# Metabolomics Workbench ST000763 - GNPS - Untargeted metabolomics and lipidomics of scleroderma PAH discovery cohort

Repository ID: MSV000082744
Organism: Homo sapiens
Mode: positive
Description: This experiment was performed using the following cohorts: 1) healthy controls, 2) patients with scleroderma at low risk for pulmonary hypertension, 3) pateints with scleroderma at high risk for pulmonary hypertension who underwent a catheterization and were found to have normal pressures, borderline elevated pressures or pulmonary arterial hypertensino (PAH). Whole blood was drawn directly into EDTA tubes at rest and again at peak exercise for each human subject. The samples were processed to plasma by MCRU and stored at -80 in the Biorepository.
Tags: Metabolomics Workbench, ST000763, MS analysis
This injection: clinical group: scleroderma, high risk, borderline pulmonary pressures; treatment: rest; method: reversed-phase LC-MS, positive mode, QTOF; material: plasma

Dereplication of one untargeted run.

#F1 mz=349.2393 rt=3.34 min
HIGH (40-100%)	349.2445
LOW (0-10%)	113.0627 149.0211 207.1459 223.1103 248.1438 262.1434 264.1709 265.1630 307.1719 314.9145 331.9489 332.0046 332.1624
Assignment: Not annotated.

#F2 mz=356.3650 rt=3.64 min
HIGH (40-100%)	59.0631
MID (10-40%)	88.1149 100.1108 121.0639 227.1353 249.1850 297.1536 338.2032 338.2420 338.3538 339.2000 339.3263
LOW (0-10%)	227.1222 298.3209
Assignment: No confident match or formula.

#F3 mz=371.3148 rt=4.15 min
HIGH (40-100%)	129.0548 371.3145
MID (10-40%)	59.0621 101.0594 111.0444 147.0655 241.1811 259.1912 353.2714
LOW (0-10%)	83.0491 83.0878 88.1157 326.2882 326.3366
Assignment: Tentative: Di(2-ethylhexyl) adipate (C22H42O4, [M+H]+), C(C)CCC(CC)COC(=O)CCCCC(=O)OCC(CC)CCCC, or a close isomer.
Fragment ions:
  83.0491 = C5H7O+
  101.0594 = C5H9O2+
  111.0444 = C6H7O2+
  129.0548 = C6H9O3+
  147.0655 = C6H11O4+
  241.1811 = C14H25O3+
  259.1912 = C14H27O4+
  371.3145 = precursor

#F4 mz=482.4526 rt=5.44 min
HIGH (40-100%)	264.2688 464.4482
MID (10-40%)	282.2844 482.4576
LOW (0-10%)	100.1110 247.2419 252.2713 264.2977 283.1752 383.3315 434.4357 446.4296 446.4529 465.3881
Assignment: Unknown.

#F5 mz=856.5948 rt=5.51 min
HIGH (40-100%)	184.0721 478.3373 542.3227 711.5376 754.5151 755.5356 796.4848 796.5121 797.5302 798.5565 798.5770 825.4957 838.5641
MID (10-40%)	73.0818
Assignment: No confident match or formula.

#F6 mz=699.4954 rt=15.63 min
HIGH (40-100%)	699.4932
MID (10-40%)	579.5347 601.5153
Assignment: C37H73NaO8P+; most likely C37H73O8P as [M+Na]+. No structure assigned. Likely class: Glycerophospholipids.
Fragment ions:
  579.5347 = C35H72NaO4+
  601.5153 = C37H70NaO4+ (loss of H3PO4)
  699.4932 = precursor
